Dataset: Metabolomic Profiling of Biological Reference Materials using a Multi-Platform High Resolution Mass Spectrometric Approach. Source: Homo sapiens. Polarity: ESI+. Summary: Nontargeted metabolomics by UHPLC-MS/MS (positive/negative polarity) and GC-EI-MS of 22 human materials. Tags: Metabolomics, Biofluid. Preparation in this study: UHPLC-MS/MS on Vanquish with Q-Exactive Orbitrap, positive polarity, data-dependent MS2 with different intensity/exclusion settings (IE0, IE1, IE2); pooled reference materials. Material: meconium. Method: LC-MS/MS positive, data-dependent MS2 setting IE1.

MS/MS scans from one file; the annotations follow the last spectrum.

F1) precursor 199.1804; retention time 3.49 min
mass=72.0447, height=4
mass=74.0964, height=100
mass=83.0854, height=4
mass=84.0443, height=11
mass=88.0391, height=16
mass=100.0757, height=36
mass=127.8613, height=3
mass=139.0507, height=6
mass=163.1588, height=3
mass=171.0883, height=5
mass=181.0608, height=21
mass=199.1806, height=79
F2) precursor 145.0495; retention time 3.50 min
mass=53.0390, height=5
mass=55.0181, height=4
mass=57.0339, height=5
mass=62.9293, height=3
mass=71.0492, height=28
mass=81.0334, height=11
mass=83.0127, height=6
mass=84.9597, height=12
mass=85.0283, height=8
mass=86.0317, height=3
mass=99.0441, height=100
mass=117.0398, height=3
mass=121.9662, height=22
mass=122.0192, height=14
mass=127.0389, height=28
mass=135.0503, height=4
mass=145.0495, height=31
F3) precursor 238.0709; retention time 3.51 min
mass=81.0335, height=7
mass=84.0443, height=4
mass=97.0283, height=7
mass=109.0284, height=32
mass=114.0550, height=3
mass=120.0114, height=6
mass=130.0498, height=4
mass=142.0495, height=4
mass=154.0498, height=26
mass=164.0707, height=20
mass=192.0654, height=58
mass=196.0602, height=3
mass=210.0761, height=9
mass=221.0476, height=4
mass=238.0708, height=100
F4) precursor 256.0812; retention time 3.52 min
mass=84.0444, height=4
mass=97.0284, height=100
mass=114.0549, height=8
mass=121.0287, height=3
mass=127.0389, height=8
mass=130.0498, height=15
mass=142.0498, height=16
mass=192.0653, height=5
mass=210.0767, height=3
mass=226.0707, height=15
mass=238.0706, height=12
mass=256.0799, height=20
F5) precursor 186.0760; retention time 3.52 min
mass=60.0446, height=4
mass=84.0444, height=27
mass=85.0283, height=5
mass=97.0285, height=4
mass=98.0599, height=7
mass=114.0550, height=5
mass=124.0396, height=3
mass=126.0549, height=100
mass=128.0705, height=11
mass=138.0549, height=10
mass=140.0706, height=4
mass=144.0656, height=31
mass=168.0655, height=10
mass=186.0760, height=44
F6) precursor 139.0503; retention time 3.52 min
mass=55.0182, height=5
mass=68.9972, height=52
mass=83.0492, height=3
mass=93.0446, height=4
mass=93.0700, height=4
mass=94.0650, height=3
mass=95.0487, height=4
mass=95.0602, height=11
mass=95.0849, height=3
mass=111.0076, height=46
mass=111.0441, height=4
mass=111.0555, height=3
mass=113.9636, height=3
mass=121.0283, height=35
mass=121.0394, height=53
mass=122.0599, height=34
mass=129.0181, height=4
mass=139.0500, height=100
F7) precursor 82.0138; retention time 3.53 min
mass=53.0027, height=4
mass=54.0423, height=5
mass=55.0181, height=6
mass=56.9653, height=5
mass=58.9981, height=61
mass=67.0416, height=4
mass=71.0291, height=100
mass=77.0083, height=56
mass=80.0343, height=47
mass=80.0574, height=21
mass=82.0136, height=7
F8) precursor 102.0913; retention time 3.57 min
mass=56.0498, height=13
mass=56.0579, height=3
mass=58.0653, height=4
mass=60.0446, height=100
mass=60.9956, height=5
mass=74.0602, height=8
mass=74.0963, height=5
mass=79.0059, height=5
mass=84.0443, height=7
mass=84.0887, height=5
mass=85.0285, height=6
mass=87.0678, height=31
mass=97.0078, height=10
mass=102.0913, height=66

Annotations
F1 (199.1804): C11H23N2O+; most likely C11H22N2O as [M+H]+. No structure assigned. Likely class: Organic carbonic acids and derivatives.
Fragment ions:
m/z 74.0964 C4H12N+
m/z 84.0443 C4H6NO+
m/z 100.0757 C5H10NO+
m/z 199.1806 precursor
Candidates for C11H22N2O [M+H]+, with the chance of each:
0.20 3-cyclohexyl-1,1-diethylurea, CCN(CC)C(=O)NC1CCCCC1
0.80 none of these
F2 (145.0495): Composition C6H9O4+; not identified further.
Fragment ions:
m/z 53.0390 C4H5+
m/z 57.0339 C3H5O+
m/z 71.0492 C4H7O+
m/z 81.0334 C5H5O+
m/z 83.0127 C4H3O2+
m/z 85.0283 C4H5O2+
m/z 99.0441 C5H7O2+
m/z 127.0389 C6H7O3+
m/z 145.0495 precursor
F3 (238.0709): Composition C11H12NO5+; not identified further. Likely class: Carboxylic acids and derivatives. Confidence 1.00.
Fragment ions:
m/z 81.0335 C5H5O+
m/z 84.0443 C4H6NO+
m/z 97.0283 C5H5O2+
m/z 109.0284 C6H5O2+
m/z 114.0550 C5H8NO2+
m/z 130.0498 C5H8NO3+
m/z 142.0495 C6H8NO3+
m/z 154.0498 C7H8NO3+
m/z 164.0707 C9H10NO2+
m/z 192.0654 C10H10NO3+
m/z 196.0602 C9H10NO4+
m/z 210.0761 C10H12NO4+
m/z 238.0708 precursor
Candidates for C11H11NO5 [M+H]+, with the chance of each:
0.12 O=C(CN1C(=O)CCC1C(=O)O)c1ccco1
0.09 O=Cc1ccc(CN2C(=O)CCC2C(=O)O)o1 (in silico)
0.79 none of these
F4 (256.0812): Composition C11H14NO6+; not identified further. Likely class: Carboxylic acids and derivatives.
Fragment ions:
m/z 84.0444 C4H6NO+
m/z 97.0284 C5H5O2+
m/z 114.0549 C5H8NO2+
m/z 127.0389 C6H7O3+
m/z 130.0498 C5H8NO3+
m/z 142.0498 C6H8NO3+
m/z 192.0653 C10H10NO3+
m/z 226.0707 C10H12NO5+
m/z 238.0706 C11H12NO5+
m/z 256.0799 precursor
F5 (186.0760): Composition C8H12NO4+; not identified further. Confidence 1.00.
Fragment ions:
m/z 60.0446 C2H6NO+
m/z 84.0444 C4H6NO+
m/z 85.0283 C4H5O2+
m/z 97.0285 C5H5O2+
m/z 98.0599 C5H8NO+
m/z 114.0550 C5H8NO2+
m/z 126.0549 C6H8NO2+
m/z 128.0705 C6H10NO2+
m/z 138.0549 C7H8NO2+
m/z 140.0706 C7H10NO2+
m/z 144.0656 C6H10NO3+
m/z 168.0655 C8H10NO3+
m/z 186.0760 precursor
F6 (139.0503): C6H7N2O2+; most likely C6H6N2O2 as [M+H]+. No structure assigned.
Fragment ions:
m/z 55.0182 C3H3O+
m/z 68.9972 C3HO2+
m/z 83.0492 C5H7O+
m/z 93.0446 C5H5N2+
m/z 95.0602 C5H7N2+
m/z 111.0555 C5H7N2O+
m/z 121.0394 C6H5N2O+
m/z 139.0500 precursor
F7 (82.0138): Unassigned.
F8 (102.0913): Composition C5H12NO+; not identified further. Confidence 1.00.
Fragment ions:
m/z 56.0498 C3H6N+
m/z 60.0446 C2H6NO+
m/z 74.0602 C3H8NO+
m/z 74.0963 C4H12N+
m/z 102.0913 precursor
